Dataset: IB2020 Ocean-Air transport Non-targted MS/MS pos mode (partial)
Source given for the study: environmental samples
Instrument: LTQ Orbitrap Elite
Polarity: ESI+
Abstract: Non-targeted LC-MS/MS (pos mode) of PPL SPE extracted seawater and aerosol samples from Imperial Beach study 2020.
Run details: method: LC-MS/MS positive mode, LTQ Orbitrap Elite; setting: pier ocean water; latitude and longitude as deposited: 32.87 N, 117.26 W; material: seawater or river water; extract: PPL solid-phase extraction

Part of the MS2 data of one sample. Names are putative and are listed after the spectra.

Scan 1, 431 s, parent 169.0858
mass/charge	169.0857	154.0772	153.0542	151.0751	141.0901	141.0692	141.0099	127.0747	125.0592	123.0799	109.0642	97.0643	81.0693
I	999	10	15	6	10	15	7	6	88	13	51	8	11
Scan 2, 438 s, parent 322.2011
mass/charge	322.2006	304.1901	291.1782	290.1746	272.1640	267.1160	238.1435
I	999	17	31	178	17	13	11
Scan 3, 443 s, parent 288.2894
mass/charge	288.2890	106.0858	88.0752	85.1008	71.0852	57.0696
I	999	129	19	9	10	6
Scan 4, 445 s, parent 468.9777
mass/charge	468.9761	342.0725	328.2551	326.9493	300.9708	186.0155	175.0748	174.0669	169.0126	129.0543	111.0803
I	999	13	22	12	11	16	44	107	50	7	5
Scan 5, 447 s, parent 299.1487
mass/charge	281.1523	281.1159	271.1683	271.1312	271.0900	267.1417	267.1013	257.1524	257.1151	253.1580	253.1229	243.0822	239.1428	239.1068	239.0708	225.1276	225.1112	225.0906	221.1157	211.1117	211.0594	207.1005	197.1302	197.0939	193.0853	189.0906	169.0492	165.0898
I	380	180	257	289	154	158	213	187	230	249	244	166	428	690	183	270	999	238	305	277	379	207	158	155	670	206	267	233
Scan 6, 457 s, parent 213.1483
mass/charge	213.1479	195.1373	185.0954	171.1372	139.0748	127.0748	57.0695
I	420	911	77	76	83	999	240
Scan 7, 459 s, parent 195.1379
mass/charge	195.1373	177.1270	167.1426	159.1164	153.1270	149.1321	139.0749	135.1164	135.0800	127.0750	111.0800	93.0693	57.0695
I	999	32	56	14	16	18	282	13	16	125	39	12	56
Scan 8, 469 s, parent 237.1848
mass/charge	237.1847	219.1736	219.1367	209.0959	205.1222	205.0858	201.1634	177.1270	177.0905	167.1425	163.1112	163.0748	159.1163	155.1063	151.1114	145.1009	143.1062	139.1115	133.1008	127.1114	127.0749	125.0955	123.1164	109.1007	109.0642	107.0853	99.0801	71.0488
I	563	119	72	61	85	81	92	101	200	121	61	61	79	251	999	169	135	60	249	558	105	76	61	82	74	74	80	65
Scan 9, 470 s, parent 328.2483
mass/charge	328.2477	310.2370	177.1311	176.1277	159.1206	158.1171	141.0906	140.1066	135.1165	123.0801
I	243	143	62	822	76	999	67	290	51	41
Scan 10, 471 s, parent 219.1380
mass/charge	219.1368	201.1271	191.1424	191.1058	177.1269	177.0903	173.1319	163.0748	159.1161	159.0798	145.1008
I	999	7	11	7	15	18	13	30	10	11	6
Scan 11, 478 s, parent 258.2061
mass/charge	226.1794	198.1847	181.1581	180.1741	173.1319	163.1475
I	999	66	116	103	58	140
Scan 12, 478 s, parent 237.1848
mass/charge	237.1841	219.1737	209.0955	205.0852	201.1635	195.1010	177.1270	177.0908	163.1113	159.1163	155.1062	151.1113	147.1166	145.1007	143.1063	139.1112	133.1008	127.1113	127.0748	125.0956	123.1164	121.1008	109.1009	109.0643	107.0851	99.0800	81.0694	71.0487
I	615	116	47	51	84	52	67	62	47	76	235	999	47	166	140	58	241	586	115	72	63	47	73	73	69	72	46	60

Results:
1 (169.0858): The ion is C9H13O3+.
Peak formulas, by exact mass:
- 169.0857 = precursor
- 153.0542 = C8H9O3+
- 151.0751 = C9H11O2+
- 141.0901 = C8H13O2+
- 127.0747 = C7H11O2+
- 125.0592 = C7H9O2+
- 123.0799 = C8H11O+
- 109.0642 = C7H9O+
- 97.0643 = C6H9O+
- 81.0693 = C6H9+
2 (322.2011): Likely formula C18H27NO4 ([M+H]+, ion C18H28NO4+).
Chance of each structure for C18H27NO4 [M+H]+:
- CCCC(=C1C(=O)CC(C)(C)C(C(=O)OC)C1=O)N1CCCC1: 0.33
- CCCC(=O)C1=C(N2CCCC2)CC(C)(C)C(C(=O)OC)C1=O: 0.08
- other: 0.59
Peak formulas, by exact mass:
- 322.2006 = precursor
- 304.1901 = C18H26NO3+
- 290.1746 = C17H24NO3+
- 272.1640 = C17H22NO2+
- 238.1435 = C13H20NO3+
3 (288.2894): The ion is C17H38NO2+.
Peak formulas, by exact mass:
- 288.2890 = precursor
- 85.1008 = C6H13+
- 71.0852 = C5H11+
- 57.0696 = C4H9+
4 (468.9777): Unknown.
5 (299.1487): Not annotated.
6 (213.1483): The ion is C12H21O3+. Estimated probability 1.00.
Peak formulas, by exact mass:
- 213.1479 = precursor
- 195.1373 = C12H19O2+
- 171.1372 = C10H19O2+
- 139.0748 = C8H11O2+
- 127.0748 = C7H11O2+
- 57.0695 = C4H9+
7 (195.1379): The ion is C12H19O2+.
Peak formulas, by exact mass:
- 195.1373 = precursor
- 177.1270 = C12H17O+
- 167.1426 = C11H19O+
- 159.1164 = C12H15+
- 153.1270 = C10H17O+
- 149.1321 = C11H17+
- 139.0749 = C8H11O2+
- 135.1164 = C10H15+
- 135.0800 = C9H11O+
- 127.0750 = C7H11O2+
- 111.0800 = C7H11O+
- 93.0693 = C7H9+
- 57.0695 = C4H9+
8 (237.1848): The ion is C15H25O2+. Estimated probability 1.00.
Peak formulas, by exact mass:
- 237.1847 = precursor
- 219.1736 = C15H23O+
- 201.1634 = C15H21+
- 177.1270 = C12H17O+
- 167.1425 = C11H19O+
- 163.1112 = C11H15O+
- 159.1163 = C12H15+
- 155.1063 = C9H15O2+
- 151.1114 = C10H15O+
- 143.1062 = C8H15O2+
- 139.1115 = C9H15O+
- 133.1008 = C10H13+
- 127.1114 = C8H15O+
- 127.0749 = C7H11O2+
- 125.0955 = C8H13O+
- 123.1164 = C9H15+
- 109.1007 = C8H13+
- 109.0642 = C7H9O+
- 107.0853 = C8H11+
- 99.0801 = C6H11O+
- 71.0488 = C4H7O+
9 (328.2483): [M+H]+ of C18H33NO4; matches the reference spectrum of O=C1CC(O)C(CC(C)C)NC(=O)CCCCCCCC(C)O1.
Peak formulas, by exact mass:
- 328.2477 = precursor
- 310.2370 = C18H32NO3+
- 176.1277 = C8H18NO3+
- 158.1171 = C8H16NO2+
- 140.1066 = C8H14NO+
- 135.1165 = C10H15+
- 123.0801 = C8H11O+
10 (219.1380): The ion is C14H19O2+.
Peak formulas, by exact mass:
- 219.1368 = precursor
- 201.1271 = C14H17O+
- 191.1424 = C13H19O+
- 191.1058 = C12H15O2+
- 177.1269 = C12H17O+
- 177.0903 = C11H13O2+
- 173.1319 = C13H17+
- 163.0748 = C10H11O2+
- 159.1161 = C12H15+
- 159.0798 = C11H11O+
- 145.1008 = C11H13+
11 (258.2061): Likely formula C14H27NO3 ([M+H]+, ion C14H28NO3+). Class: Fatty Acyls.
Chance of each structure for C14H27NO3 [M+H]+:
- COC(=O)CCCCCCCCCCCC(N)=O (in silico): 0.08
- 14-amino-14-oxotetradecanoic acid, NC(=O)CCCCCCCCCCCCC(=O)O (in silico): 0.03
- other: 0.89
Peak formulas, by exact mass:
- 226.1794 = C13H24NO2+
- 198.1847 = C12H24NO+
- 181.1581 = C12H21O+
- 180.1741 = C12H22N+
- 173.1319 = C13H17+
- 163.1475 = C12H19+
12 (237.1848): The ion is C15H25O2+.
Peak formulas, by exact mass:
- 237.1841 = precursor
- 219.1737 = C15H23O+
- 201.1635 = C15H21+
- 177.1270 = C12H17O+
- 163.1113 = C11H15O+
- 159.1163 = C12H15+
- 155.1062 = C9H15O2+
- 151.1113 = C10H15O+
- 147.1166 = C11H15+
- 143.1063 = C8H15O2+
- 139.1112 = C9H15O+
- 133.1008 = C10H13+
- 127.1113 = C8H15O+
- 127.0748 = C7H11O2+
- 125.0956 = C8H13O+
- 123.1164 = C9H15+
- 121.1008 = C9H13+
- 109.1009 = C8H13+
- 109.0643 = C7H9O+
- 107.0851 = C8H11+
- 99.0800 = C6H11O+
- 81.0694 = C6H9+
- 71.0487 = C4H7O+
